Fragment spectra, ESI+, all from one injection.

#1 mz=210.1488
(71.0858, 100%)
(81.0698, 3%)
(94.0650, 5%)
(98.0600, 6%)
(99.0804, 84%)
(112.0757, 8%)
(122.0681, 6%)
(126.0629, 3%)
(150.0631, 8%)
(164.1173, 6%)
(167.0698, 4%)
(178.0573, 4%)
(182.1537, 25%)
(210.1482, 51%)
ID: Composition C12H20NO2+; not identified further. Estimated probability 1.00. Retention time: 4.1 min.

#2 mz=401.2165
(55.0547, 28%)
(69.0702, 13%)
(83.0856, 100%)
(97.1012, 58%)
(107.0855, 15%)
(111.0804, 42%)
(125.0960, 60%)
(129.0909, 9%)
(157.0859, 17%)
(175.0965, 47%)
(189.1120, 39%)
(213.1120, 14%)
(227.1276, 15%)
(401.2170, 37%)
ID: Fragment formulas: 175.0965 C8H15O4+, 125.0960 C8H13O+, 97.1012 C7H13+, 83.0856 C6H11+. Tentative composition C20H33O8+. Estimated probability 0.70. Retention time: 4.4 min.

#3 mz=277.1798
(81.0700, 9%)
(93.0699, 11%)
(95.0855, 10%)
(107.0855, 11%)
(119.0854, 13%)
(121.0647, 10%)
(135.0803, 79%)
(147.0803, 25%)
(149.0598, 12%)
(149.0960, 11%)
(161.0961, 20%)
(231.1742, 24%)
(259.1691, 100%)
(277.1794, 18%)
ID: Fragment formulas: 259.1691 C17H23O2+, 231.1742 C16H23O+, 161.0961 C11H13O+, 147.0803 C10H11O+, 135.0803 C9H11O+, 119.0854 C9H11+. Composition C17H25O3+; not identified further. Estimated probability 0.99. Retention time: 4.0 min.

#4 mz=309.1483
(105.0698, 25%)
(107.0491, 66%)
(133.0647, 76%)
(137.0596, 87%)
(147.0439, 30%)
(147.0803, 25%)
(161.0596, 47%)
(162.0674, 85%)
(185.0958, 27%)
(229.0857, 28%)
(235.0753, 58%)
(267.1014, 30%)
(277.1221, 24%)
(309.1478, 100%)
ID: Peaks explained: 137.0596 C8H9O2+, 133.0647 C9H9O+. Composition C20H21O3+; not identified further. Estimated probability 0.98. Retention time: 4.2 min.

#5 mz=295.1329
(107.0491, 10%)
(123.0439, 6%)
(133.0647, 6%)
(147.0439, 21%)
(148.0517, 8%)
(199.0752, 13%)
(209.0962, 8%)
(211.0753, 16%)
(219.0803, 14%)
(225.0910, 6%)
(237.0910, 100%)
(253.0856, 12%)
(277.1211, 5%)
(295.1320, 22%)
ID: Assigned ions: 237.0910 C16H13O2+, 147.0439 C9H7O2+. Composition C19H19O3+; not identified further. Estimated probability 0.99. Retention time: 3.9 min.

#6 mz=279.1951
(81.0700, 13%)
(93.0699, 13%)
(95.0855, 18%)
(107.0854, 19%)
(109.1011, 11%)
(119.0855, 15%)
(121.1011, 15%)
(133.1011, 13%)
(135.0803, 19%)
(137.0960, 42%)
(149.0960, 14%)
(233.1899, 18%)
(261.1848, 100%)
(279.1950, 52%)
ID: Assigned ions: 261.1848 C17H25O2+, 137.0960 C9H13O+, 135.0803 C9H11O+, 107.0854 C8H11+. Composition C17H27O3+; not identified further. Estimated probability 0.99. Retention time: 4.4 min.

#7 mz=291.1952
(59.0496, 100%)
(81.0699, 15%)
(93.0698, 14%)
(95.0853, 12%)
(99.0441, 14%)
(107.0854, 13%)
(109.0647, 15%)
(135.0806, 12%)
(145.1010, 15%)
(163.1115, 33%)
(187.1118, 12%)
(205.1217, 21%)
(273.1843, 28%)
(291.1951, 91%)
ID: Fragments: 273.1843 C18H25O2+, 205.1217 C13H17O2+, 163.1115 C11H15O+, 59.0496 C3H7O+. Composition C18H27O3+; not identified further. Estimated probability 0.99. Retention time: 4.2 min.

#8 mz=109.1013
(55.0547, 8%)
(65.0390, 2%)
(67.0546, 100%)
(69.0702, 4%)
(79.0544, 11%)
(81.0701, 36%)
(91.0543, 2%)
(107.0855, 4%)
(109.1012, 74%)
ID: Fragment formulas: 81.0701 C6H9+, 79.0544 C6H7+, 67.0546 C5H7+, 55.0547 C4H7+. Composition C8H13+; not identified further. Estimated probability 1.00. Retention time: 3.8 min.

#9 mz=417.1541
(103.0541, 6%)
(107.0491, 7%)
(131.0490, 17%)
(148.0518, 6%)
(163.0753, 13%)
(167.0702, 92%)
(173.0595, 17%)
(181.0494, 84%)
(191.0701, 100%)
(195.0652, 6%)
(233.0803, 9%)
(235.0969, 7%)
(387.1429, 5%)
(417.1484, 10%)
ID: Peaks explained: 191.0701 C11H11O3+, 181.0494 C9H9O4+, 167.0702 C9H11O3+, 131.0490 C9H7O+. Composition C22H25O8+; not identified further. Likely class: Furanoid lignans. Estimated probability 0.97. Retention time: 4.0 min.

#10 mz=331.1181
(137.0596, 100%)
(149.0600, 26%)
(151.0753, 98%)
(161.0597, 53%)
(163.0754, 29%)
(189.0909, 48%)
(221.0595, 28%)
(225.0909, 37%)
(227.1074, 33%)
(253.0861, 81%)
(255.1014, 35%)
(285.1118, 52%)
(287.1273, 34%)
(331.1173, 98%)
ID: Assigned ions: 253.0861 C16H13O3+, 161.0597 C10H9O2+, 151.0753 C9H11O2+, 137.0596 C8H9O2+. Composition C18H19O6+; not identified further. Estimated probability 0.98. Retention time: 3.7 min.

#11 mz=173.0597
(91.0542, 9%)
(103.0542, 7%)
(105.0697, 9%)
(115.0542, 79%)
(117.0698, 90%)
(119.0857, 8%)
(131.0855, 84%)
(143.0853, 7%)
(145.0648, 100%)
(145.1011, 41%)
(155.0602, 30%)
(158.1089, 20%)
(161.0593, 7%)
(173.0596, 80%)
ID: Main product ions: 145.0648 C10H9O+, 117.0698 C9H9+, 115.0542 C9H7+. Composition C11H9O2+; not identified further. Estimated probability 1.00. Retention time: 3.9 min.
Structure candidates for C11H8O2 [M+H]+, most likely first: Menadione, CC1=CC(=O)c2ccccc2C1=O: 7%; 8-methylnaphthalene-1,2-dione, Cc1cccc2c1C(=O)C(=O)C=C2: 5%; 6-methylnaphthalene-1,2-dione, Cc1ccc2c(c1)C=CC(=O)C2=O: 3%; not listed: 85%

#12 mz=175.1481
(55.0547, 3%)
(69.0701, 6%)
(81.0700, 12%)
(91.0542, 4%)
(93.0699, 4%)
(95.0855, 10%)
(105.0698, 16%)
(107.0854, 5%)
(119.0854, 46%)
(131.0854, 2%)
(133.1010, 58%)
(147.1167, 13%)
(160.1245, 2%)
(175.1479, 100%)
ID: Peaks explained: 147.1167 C11H15+, 133.1010 C10H13+, 119.0854 C9H11+, 105.0698 C8H9+, 95.0855 C7H11+, 81.0700 C6H9+. Composition C13H19+; not identified further. Estimated probability 1.00. Retention time: 4.1 min.

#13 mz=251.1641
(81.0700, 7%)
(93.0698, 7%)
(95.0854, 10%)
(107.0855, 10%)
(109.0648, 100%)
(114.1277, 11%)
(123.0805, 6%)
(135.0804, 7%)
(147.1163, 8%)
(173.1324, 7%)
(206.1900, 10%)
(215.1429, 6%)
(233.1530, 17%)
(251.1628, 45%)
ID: Peaks explained: 233.1530 C15H21O2+, 109.0648 C7H9O+, 95.0854 C7H11+. Composition C15H23O3+; not identified further. Estimated probability 1.00. Retention time: 4.0 min.

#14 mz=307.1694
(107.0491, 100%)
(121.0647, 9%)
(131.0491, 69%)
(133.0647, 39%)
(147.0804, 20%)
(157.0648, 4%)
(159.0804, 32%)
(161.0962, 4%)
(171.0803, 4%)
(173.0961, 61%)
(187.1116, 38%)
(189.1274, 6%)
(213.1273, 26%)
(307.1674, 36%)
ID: Fragments: 187.1116 C13H15O+, 173.0961 C12H13O+, 159.0804 C11H11O+, 133.0647 C9H9O+, 131.0491 C9H7O+, 107.0491 C7H7O+. Composition C21H23O2+; not identified further. Estimated probability 0.98. Retention time: 3.8 min.

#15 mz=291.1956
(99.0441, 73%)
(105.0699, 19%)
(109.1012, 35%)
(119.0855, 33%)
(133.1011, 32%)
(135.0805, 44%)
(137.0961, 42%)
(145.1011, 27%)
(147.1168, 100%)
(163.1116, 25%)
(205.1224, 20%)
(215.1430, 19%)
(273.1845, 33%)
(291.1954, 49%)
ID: Fragment formulas: 147.1168 C11H15+, 135.0805 C9H11O+, 99.0441 C5H7O2+. Likely formula C18H26O3 ([M+H]+, ion C18H27O3+). Estimated probability 0.81. Retention time: 3.7 min.

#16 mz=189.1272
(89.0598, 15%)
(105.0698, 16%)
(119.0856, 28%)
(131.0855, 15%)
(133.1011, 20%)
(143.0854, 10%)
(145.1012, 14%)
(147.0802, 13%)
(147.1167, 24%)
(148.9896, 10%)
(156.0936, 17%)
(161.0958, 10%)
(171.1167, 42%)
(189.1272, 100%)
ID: Peaks explained: 171.1167 C13H15+, 147.1167 C11H15+, 133.1011 C10H13+, 119.0856 C9H11+. Composition C13H17O+; not identified further. Estimated probability 1.00. Retention time: 4.2 min.

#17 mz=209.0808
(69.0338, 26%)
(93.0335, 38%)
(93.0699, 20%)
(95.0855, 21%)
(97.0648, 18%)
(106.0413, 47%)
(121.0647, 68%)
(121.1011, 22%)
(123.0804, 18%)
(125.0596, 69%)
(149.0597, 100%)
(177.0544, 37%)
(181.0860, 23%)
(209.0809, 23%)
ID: Peaks explained: 149.0597 C9H9O2+, 125.0596 C7H9O2+, 121.0647 C8H9O+, 93.0335 C6H5O+. Composition C11H13O4+; not identified further. Estimated probability 1.00. Retention time: 4.0 min.

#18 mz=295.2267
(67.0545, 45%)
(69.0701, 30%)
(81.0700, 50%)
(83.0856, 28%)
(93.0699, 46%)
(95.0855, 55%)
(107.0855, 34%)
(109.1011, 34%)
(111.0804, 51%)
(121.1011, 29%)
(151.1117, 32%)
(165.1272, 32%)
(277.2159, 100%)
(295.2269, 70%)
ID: Assigned ions: 277.2159 C18H29O2+, 111.0804 C7H11O+, 95.0855 C7H11+, 81.0700 C6H9+. Composition C18H31O3+; not identified further. Estimated probability 1.00. Retention time: 4.4 min.

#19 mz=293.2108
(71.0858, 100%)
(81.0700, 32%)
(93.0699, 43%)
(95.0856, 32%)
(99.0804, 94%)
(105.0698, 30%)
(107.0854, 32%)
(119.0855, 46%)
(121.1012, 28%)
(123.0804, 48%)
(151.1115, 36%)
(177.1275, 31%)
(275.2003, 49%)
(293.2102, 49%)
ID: Peaks explained: 99.0804 C6H11O+, 71.0858 C5H11+. Composition C18H29O3+; not identified further. Estimated probability 1.00. Retention time: 4.1 min.

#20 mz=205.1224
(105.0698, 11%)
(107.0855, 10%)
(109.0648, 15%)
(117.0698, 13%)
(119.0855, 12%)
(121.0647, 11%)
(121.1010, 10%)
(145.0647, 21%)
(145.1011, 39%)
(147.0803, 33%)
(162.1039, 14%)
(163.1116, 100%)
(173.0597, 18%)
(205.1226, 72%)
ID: Fragment formulas: 163.1116 C11H15O+, 147.0803 C10H11O+, 145.1011 C11H13+, 145.0647 C10H9O+. Composition C13H17O2+; not identified further. Estimated probability 1.00. Retention time: 3.9 min.

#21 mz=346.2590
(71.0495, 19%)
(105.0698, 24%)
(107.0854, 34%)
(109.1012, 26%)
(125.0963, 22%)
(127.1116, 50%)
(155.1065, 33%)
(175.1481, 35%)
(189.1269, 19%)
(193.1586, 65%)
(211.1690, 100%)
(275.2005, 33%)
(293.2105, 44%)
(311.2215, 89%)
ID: Peaks explained: 311.2215 C18H31O4+, 211.1690 C13H23O2+, 127.1116 C8H15O+. Likely formula C18H32O5 ([M+NH4]+, ion C18H36NO5+). Estimated probability 0.91. Retention time: 4.0 min.

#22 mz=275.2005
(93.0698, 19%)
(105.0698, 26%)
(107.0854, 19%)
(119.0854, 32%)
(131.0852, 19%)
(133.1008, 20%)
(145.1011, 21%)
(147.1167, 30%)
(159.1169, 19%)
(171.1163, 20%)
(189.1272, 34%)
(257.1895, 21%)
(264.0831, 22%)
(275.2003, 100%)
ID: Fragment formulas: 257.1895 C18H25O+, 189.1272 C13H17O+, 147.1167 C11H15+, 145.1011 C11H13+, 119.0854 C9H11+, 105.0698 C8H9+. Composition C18H27O2+; not identified further. Estimated probability 1.00. Retention time: 4.2 min.

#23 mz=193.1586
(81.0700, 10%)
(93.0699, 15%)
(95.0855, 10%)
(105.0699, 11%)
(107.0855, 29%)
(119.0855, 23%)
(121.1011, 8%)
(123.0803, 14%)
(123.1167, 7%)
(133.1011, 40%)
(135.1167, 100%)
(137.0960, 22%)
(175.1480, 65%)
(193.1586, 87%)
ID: Fragments: 175.1480 C13H19+, 135.1167 C10H15+, 133.1011 C10H13+. Likely formula C13H20O ([M+H]+, ion C13H21O+). Estimated probability 0.79. Retention time: 4.1 min.
Structure candidates for C13H20O [M+H]+, most likely first: Ionone, CC(=O)C=CC1C(C)=CCCC1(C)C: 7%; 1-(3-methyl-6-prop-1-en-2-ylcyclohex-2-en-1-yl)propan-2-one, C=C(C)C1CCC(C)=CC1CC(C)=O: 5%; pseudoionone, CC(=O)C=CC=C(C)CCC=C(C)C: 4%; not listed: 84%

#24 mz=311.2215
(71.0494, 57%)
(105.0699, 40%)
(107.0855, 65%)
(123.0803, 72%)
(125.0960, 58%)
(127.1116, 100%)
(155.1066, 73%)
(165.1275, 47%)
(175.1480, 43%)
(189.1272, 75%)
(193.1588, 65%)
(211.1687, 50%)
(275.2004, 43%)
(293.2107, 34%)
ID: Composition C18H31O4+; not identified further. Estimated probability 1.00. Retention time: 3.9 min.

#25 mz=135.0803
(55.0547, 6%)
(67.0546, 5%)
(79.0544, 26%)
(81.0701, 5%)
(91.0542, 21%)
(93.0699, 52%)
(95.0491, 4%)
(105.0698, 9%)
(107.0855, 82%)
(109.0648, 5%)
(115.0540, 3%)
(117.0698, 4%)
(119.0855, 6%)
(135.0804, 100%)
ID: Fragment formulas: 107.0855 C8H11+, 93.0699 C7H9+, 79.0544 C6H7+. Composition C9H11O+; not identified further. Estimated probability 1.00. Retention time: 4.0 min.

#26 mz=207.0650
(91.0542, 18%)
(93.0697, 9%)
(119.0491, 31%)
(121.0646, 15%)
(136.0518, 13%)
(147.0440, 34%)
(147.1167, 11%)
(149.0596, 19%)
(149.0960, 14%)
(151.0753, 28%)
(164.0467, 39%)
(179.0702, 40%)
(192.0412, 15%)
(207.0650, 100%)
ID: Fragment formulas: 179.0702 C10H11O3+, 151.0753 C9H11O2+, 147.0440 C9H7O2+, 119.0491 C8H7O+. Composition C11H11O4+; not identified further. Estimated probability 1.00. Retention time: 4.3 min.

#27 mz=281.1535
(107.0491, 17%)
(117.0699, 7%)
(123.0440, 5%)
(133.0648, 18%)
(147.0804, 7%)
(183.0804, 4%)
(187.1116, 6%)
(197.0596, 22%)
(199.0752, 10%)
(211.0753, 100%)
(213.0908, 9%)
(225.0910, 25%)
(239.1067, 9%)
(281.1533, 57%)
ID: Main product ions: 225.0910 C15H13O2+, 211.0753 C14H11O2+, 197.0596 C13H9O2+. Composition C19H21O2+; not identified further. Estimated probability 1.00. Retention time: 3.8 min.

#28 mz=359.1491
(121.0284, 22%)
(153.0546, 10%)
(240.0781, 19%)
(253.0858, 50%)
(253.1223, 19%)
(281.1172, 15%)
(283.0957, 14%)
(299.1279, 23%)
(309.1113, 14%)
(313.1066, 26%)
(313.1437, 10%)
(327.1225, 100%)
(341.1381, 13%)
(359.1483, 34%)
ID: Main product ions: 327.1225 C19H19O5+, 313.1066 C18H17O5+, 299.1279 C18H19O4+, 253.1223 C17H17O2+, 253.0858 C16H13O3+, 121.0284 C7H5O2+. Likely formula C20H22O6 ([M+H]+, ion C20H23O6+). Estimated probability 0.96. Retention time: 3.8 min.
Structure candidates for C20H22O6 [M+H]+, most likely first: COc1cc(-c2cc3cc(CCCO)cc(OC)c3o2)cc(OC)c1O: 49%; not listed: 51%

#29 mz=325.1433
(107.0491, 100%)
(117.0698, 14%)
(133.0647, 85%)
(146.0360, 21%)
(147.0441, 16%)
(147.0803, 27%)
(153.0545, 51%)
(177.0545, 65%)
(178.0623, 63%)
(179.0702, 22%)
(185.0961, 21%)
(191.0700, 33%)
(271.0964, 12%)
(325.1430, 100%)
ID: Peaks explained: 177.0545 C10H9O3+, 133.0647 C9H9O+, 107.0491 C7H7O+. Composition C20H21O4+; not identified further. Estimated probability 0.99. Retention time: 4.3 min.

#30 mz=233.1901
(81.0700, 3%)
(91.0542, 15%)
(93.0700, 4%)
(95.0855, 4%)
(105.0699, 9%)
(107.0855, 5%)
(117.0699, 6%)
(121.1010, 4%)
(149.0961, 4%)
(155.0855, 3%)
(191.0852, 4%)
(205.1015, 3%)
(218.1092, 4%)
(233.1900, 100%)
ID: Fragment formulas: 149.0961 C10H13O+, 117.0699 C9H9+, 107.0855 C8H11+, 105.0699 C8H9+, 95.0855 C7H11+, 91.0542 C7H7+. Composition C16H25O+; not identified further. Estimated probability 1.00. Retention time: 4.4 min.

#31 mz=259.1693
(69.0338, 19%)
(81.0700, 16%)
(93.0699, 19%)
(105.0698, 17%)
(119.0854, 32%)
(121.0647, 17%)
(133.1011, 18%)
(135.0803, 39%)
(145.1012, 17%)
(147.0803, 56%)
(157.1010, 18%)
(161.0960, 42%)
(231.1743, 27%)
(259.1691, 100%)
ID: Peaks explained: 161.0960 C11H13O+, 147.0803 C10H11O+, 135.0803 C9H11O+, 119.0854 C9H11+. Composition C17H23O2+; not identified further. Estimated probability 1.00. Retention time: 4.0 min.

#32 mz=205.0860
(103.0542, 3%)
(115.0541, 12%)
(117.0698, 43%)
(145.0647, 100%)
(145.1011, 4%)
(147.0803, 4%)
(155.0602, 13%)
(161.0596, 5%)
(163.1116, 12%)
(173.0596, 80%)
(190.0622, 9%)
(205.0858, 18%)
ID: Assigned ions: 173.0596 C11H9O2+, 145.0647 C10H9O+, 117.0698 C9H9+. Composition C12H13O3+; not identified further. Estimated probability 1.00. Retention time: 3.9 min.

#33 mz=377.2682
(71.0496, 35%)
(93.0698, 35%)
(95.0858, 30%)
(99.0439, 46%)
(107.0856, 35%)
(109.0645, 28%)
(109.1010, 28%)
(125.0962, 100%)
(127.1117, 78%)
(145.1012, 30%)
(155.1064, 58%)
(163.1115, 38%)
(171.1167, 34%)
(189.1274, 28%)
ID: Tentative composition C23H37O4+. Another ion of the same compound would help confirm this. Estimated probability 0.83. Retention time: 4.3 min.

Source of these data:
Source given for the study: environmental samples
MS platform: Q Exactive
Preparation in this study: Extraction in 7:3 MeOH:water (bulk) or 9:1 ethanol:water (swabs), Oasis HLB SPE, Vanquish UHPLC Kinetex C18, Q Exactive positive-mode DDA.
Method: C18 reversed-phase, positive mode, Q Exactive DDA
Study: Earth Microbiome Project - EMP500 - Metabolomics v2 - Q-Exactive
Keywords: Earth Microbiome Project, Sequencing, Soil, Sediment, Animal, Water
